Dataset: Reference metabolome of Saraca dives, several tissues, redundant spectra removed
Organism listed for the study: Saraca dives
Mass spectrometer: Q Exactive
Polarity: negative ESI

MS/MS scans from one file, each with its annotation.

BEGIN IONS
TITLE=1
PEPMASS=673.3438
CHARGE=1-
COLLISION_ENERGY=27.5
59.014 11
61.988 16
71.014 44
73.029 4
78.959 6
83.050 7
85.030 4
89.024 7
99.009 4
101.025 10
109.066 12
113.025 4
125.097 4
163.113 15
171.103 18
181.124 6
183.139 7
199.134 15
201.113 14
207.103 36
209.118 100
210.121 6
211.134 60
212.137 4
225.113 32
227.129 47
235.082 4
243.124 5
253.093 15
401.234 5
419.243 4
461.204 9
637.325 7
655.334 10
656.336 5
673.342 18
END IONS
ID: Composition C33H53O14-; not identified further.
Peak formulas, by exact mass: m/z 673.342 precursor | m/z 655.334 C33H51O13- (H2O lost) | m/z 637.325 C33H49O12- (2 H2O lost) | m/z 461.204 C21H33O11- | m/z 419.243 C24H35O6- | m/z 401.234 C24H33O5- | m/z 253.093 C9H17O8- | m/z 243.124 C12H19O5- | m/z 235.082 C9H15O7- | m/z 227.129 C12H19O4- | m/z 225.113 C12H17O4- | m/z 211.134 C12H19O3- | m/z 209.118 C12H17O3- | m/z 207.103 C12H15O3- | m/z 201.113 C10H17O4- | m/z 199.134 C11H19O3- | m/z 183.139 C11H19O2- | m/z 181.124 C11H17O2- | m/z 171.103 C9H15O3- | m/z 163.113 C11H15O- | m/z 125.097 C8H13O- | m/z 113.025 C5H5O3- | m/z 109.066 C7H9O- | m/z 101.025 C4H5O3- | m/z 89.024 C3H5O3- | m/z 85.030 C4H5O2- | m/z 83.050 C5H7O- | m/z 71.014 C3H3O2- | m/z 59.014 C2H3O2-

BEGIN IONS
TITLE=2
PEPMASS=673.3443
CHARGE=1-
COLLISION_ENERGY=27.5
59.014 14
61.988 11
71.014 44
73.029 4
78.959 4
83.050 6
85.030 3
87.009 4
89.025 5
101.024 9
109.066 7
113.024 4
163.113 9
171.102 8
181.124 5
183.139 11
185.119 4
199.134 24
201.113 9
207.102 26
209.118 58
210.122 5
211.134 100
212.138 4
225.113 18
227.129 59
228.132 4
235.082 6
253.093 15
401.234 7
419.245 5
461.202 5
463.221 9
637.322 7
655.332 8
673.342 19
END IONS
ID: Composition C33H53O14-; not identified further.
Peak formulas, by exact mass: m/z 673.342 precursor | m/z 655.332 C33H51O13- (H2O lost) | m/z 637.322 C33H49O12- (2 H2O lost) | m/z 463.221 C21H35O11- | m/z 461.202 C21H33O11- | m/z 419.245 C24H35O6- | m/z 401.234 C24H33O5- | m/z 253.093 C9H17O8- | m/z 235.082 C9H15O7- | m/z 227.129 C12H19O4- | m/z 225.113 C12H17O4- | m/z 211.134 C12H19O3- | m/z 209.118 C12H17O3- | m/z 207.102 C12H15O3- | m/z 201.113 C10H17O4- | m/z 199.134 C11H19O3- | m/z 183.139 C11H19O2- | m/z 181.124 C11H17O2- | m/z 171.102 C9H15O3- | m/z 163.113 C11H15O- | m/z 113.024 C5H5O3- | m/z 109.066 C7H9O- | m/z 101.024 C4H5O3- | m/z 89.025 C3H5O3- | m/z 83.050 C5H7O- | m/z 73.029 C3H5O2- | m/z 71.014 C3H3O2- | m/z 59.014 C2H3O2-

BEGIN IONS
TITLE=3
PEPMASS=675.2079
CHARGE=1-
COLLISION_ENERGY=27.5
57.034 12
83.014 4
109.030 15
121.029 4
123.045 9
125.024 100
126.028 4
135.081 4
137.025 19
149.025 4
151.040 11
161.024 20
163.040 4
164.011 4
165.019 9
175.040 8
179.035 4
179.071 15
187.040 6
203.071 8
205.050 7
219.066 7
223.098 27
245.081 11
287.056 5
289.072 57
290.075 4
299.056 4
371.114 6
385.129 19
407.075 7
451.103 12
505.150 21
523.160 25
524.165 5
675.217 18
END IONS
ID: C36H35O13-; most likely C36H36O13 as [M-H]-. No structure assigned.
Peak formulas, by exact mass: m/z 675.217 precursor | m/z 523.160 C28H27O10- | m/z 505.150 C28H25O9- | m/z 451.103 C24H19O9- | m/z 385.129 C21H21O7- | m/z 371.114 C20H19O7- | m/z 289.072 C15H13O6- | m/z 287.056 C15H11O6- | m/z 245.081 C14H13O4- | m/z 223.098 C12H15O4- | m/z 219.066 C12H11O4- | m/z 205.050 C11H9O4- | m/z 203.071 C12H11O3- | m/z 187.040 C11H7O3- | m/z 179.071 C10H11O3- | m/z 175.040 C10H7O3- | m/z 165.019 C8H5O4- | m/z 163.040 C9H7O3- | m/z 161.024 C9H5O3- | m/z 151.040 C8H7O3- | m/z 149.025 C8H5O3- | m/z 137.025 C7H5O3- | m/z 125.024 C6H5O3- | m/z 123.045 C7H7O2- | m/z 109.030 C6H5O2- | m/z 57.034 C3H5O-

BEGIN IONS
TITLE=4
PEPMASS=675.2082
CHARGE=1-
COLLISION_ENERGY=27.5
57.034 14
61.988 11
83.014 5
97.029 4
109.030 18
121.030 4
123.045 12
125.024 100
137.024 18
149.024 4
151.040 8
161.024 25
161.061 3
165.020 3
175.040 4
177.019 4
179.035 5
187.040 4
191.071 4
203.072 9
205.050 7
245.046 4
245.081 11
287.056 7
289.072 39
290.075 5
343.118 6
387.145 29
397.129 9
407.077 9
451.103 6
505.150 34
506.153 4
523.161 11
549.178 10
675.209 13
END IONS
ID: Composition C36H35O13-; not identified further.
Peak formulas, by exact mass: m/z 675.209 precursor | m/z 549.178 C30H29O10- | m/z 523.161 C28H27O10- | m/z 505.150 C28H25O9- | m/z 451.103 C24H19O9- | m/z 407.077 C22H15O8- | m/z 397.129 C22H21O7- | m/z 387.145 C21H23O7- | m/z 289.072 C15H13O6- | m/z 287.056 C15H11O6- | m/z 245.081 C14H13O4- | m/z 245.046 C13H9O5- | m/z 205.050 C11H9O4- | m/z 203.072 C12H11O3- | m/z 191.071 C11H11O3- | m/z 179.035 C9H7O4- | m/z 175.040 C10H7O3- | m/z 161.024 C9H5O3- | m/z 151.040 C8H7O3- | m/z 149.024 C8H5O3- | m/z 137.024 C7H5O3- | m/z 125.024 C6H5O3- | m/z 123.045 C7H7O2- | m/z 109.030 C6H5O2- | m/z 83.014 C4H3O2- | m/z 57.034 C3H5O-

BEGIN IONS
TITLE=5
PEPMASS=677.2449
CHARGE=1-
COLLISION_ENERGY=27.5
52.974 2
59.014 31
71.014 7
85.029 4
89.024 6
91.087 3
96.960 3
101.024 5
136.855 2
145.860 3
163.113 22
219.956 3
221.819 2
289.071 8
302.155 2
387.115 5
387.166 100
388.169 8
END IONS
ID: Ion formula probably C33H41O15-.
Peak formulas, by exact mass: m/z 387.166 C18H27O9- | m/z 387.115 C13H23O13- | m/z 289.071 C15H13O6- | m/z 163.113 C11H15O- | m/z 101.024 C4H5O3- | m/z 89.024 C3H5O3- | m/z 71.014 C3H3O2- | m/z 59.014 C2H3O2-

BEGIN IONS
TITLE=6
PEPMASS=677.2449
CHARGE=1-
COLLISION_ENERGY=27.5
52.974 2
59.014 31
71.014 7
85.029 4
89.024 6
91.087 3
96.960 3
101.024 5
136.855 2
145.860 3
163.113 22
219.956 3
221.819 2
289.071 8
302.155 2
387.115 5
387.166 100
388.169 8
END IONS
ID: Ion formula probably C33H41O15-.
Peak formulas, by exact mass: m/z 387.166 C18H27O9- | m/z 387.115 C13H23O13- | m/z 289.071 C15H13O6- | m/z 163.113 C11H15O- | m/z 101.024 C4H5O3- | m/z 89.024 C3H5O3- | m/z 71.014 C3H3O2- | m/z 59.014 C2H3O2-

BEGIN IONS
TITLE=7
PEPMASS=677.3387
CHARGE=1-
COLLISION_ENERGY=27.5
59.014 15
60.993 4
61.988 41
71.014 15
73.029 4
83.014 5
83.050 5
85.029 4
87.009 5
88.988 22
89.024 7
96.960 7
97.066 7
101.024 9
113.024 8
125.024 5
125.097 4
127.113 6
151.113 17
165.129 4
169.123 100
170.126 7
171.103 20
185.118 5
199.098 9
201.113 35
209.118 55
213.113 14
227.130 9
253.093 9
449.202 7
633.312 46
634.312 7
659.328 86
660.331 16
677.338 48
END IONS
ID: Composition C32H53O15-; not identified further.
Peak formulas, by exact mass: m/z 677.338 precursor | m/z 659.328 C32H51O14- (H2O lost) | m/z 633.312 C30H49O14- (C2H4O lost) | m/z 253.093 C9H17O8- | m/z 227.130 C12H19O4- | m/z 213.113 C11H17O4- | m/z 209.118 C12H17O3- | m/z 201.113 C10H17O4- | m/z 199.098 C10H15O4- | m/z 171.103 C9H15O3- | m/z 169.123 C10H17O2- | m/z 165.129 C11H17O- | m/z 151.113 C10H15O- | m/z 127.113 C8H15O- | m/z 125.097 C8H13O- | m/z 125.024 C6H5O3- | m/z 113.024 C5H5O3- | m/z 101.024 C4H5O3- | m/z 97.066 C6H9O- | m/z 89.024 C3H5O3- | m/z 88.988 C2HO4- | m/z 87.009 C3H3O3- | m/z 83.050 C5H7O- | m/z 83.014 C4H3O2- | m/z 73.029 C3H5O2- | m/z 71.014 C3H3O2- | m/z 59.014 C2H3O2-

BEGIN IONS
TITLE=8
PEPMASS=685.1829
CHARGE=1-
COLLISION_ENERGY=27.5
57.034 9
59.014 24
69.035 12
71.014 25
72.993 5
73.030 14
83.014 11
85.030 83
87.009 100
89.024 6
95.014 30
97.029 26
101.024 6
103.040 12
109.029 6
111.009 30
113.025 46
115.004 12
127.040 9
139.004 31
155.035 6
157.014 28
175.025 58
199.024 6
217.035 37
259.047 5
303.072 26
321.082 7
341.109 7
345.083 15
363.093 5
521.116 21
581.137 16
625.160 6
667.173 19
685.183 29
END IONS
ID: C26H37O21-; most likely C26H38O21 as [M-H]-. No structure assigned. Likely class: Organooxygen compounds.
Peak formulas, by exact mass: m/z 685.183 precursor | m/z 667.173 C26H35O20- (H2O lost) | m/z 581.137 C22H29O18- | m/z 521.116 C20H25O16- | m/z 363.093 C14H19O11- | m/z 345.083 C14H17O10- | m/z 341.109 C12H21O11- | m/z 303.072 C12H15O9- | m/z 259.047 C10H11O8- | m/z 217.035 C8H9O7- | m/z 199.024 C8H7O6- | m/z 175.025 C6H7O6- | m/z 157.014 C6H5O5- | m/z 155.035 C7H7O4- | m/z 127.040 C6H7O3- | m/z 115.004 C4H3O4- | m/z 113.025 C5H5O3- | m/z 111.009 C5H3O3- | m/z 109.029 C6H5O2- | m/z 103.040 C4H7O3- | m/z 101.024 C4H5O3- | m/z 97.029 C5H5O2- | m/z 95.014 C5H3O2- | m/z 89.024 C3H5O3- | m/z 87.009 C3H3O3- | m/z 85.030 C4H5O2- | m/z 83.014 C4H3O2- | m/z 73.030 C3H5O2- | m/z 72.993 C2HO3- | m/z 71.014 C3H3O2- | m/z 69.035 C4H5O- | m/z 59.014 C2H3O2- | m/z 57.034 C3H5O-

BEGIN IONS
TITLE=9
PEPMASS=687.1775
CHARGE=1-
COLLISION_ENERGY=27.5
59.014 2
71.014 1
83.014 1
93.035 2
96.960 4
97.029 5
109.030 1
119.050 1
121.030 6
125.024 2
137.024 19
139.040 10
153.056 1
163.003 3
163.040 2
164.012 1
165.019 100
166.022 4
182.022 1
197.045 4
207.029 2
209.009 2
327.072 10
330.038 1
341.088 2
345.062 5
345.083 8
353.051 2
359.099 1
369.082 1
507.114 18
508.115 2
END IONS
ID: C29H35O19-; most likely C29H36O19 as [M-H]-. No structure assigned.
Peak formulas, by exact mass: m/z 507.114 C23H23O13- | m/z 345.083 C14H17O10- | m/z 345.062 C17H13O8- | m/z 327.072 C14H15O9- | m/z 165.019 C8H5O4- | m/z 139.040 C7H7O3- | m/z 137.024 C7H5O3- | m/z 121.030 C7H5O2- | m/z 97.029 C5H5O2-

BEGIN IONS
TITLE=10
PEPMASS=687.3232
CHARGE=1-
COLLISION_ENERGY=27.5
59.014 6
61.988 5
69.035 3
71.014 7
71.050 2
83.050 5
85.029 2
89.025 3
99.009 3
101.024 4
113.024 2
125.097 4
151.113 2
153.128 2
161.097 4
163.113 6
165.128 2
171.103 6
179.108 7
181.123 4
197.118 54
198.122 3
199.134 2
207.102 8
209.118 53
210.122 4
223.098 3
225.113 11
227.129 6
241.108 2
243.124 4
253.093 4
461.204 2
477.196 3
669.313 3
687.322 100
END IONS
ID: C33H51O15-; most likely C33H52O15 as [M-H]-. No structure assigned.
Peak formulas, by exact mass: m/z 687.322 precursor | m/z 669.313 C33H49O14- (H2O lost) | m/z 461.204 C21H33O11- | m/z 253.093 C9H17O8- | m/z 243.124 C12H19O5- | m/z 241.108 C12H17O5- | m/z 227.129 C12H19O4- | m/z 225.113 C12H17O4- | m/z 223.098 C12H15O4- | m/z 209.118 C12H17O3- | m/z 207.102 C12H15O3- | m/z 199.134 C11H19O3- | m/z 197.118 C11H17O3- | m/z 181.123 C11H17O2- | m/z 179.108 C11H15O2- | m/z 171.103 C9H15O3- | m/z 163.113 C11H15O- | m/z 161.097 C11H13O- | m/z 151.113 C10H15O- | m/z 125.097 C8H13O- | m/z 101.024 C4H5O3- | m/z 99.009 C4H3O3- | m/z 89.025 C3H5O3- | m/z 85.029 C4H5O2- | m/z 83.050 C5H7O- | m/z 71.014 C3H3O2- | m/z 69.035 C4H5O- | m/z 59.014 C2H3O2-

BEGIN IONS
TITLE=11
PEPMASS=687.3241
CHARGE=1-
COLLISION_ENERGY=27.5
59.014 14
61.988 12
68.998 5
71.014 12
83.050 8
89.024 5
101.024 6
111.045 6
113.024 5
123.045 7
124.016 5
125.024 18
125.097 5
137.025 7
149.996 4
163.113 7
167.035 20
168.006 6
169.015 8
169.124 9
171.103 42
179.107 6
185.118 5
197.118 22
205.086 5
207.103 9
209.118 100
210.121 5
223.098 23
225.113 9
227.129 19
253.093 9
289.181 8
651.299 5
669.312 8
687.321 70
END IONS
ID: Ion formula probably C33H51O15-.
Peak formulas, by exact mass: m/z 687.321 precursor | m/z 669.312 C33H49O14- (H2O lost) | m/z 289.181 C18H25O3- | m/z 253.093 C9H17O8- | m/z 227.129 C12H19O4- | m/z 225.113 C12H17O4- | m/z 223.098 C12H15O4- | m/z 209.118 C12H17O3- | m/z 207.103 C12H15O3- | m/z 205.086 C12H13O3- | m/z 197.118 C11H17O3- | m/z 185.118 C10H17O3- | m/z 179.107 C11H15O2- | m/z 171.103 C9H15O3- | m/z 169.124 C10H17O2- | m/z 169.015 C7H5O5- | m/z 167.035 C8H7O4- | m/z 163.113 C11H15O- | m/z 137.025 C7H5O3- | m/z 125.097 C8H13O- | m/z 125.024 C6H5O3- | m/z 123.045 C7H7O2- | m/z 113.024 C5H5O3- | m/z 111.045 C6H7O2- | m/z 101.024 C4H5O3- | m/z 89.024 C3H5O3- | m/z 83.050 C5H7O- | m/z 71.014 C3H3O2- | m/z 68.998 C3HO2- | m/z 59.014 C2H3O2-

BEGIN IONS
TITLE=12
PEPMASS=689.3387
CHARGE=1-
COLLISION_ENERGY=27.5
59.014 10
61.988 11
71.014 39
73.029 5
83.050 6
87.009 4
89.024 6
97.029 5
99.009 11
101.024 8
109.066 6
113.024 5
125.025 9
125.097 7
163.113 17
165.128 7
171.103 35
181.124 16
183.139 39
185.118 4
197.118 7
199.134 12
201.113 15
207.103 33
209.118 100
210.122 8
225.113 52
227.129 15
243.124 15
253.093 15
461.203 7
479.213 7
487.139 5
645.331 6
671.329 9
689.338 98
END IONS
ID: Ion formula probably C33H53O15-.
Peak formulas, by exact mass: m/z 689.338 precursor | m/z 671.329 C33H51O14- (H2O lost) | m/z 479.213 C21H35O12- | m/z 461.203 C21H33O11- | m/z 253.093 C9H17O8- | m/z 243.124 C12H19O5- | m/z 227.129 C12H19O4- | m/z 225.113 C12H17O4- | m/z 209.118 C12H17O3- | m/z 207.103 C12H15O3- | m/z 201.113 C10H17O4- | m/z 199.134 C11H19O3- | m/z 197.118 C11H17O3- | m/z 185.118 C10H17O3- | m/z 183.139 C11H19O2- | m/z 181.124 C11H17O2- | m/z 171.103 C9H15O3- | m/z 165.128 C11H17O- | m/z 163.113 C11H15O- | m/z 125.097 C8H13O- | m/z 125.025 C6H5O3- | m/z 113.024 C5H5O3- | m/z 109.066 C7H9O- | m/z 101.024 C4H5O3- | m/z 99.009 C4H3O3- | m/z 97.029 C5H5O2- | m/z 89.024 C3H5O3- | m/z 83.050 C5H7O- | m/z 73.029 C3H5O2- | m/z 71.014 C3H3O2- | m/z 59.014 C2H3O2-
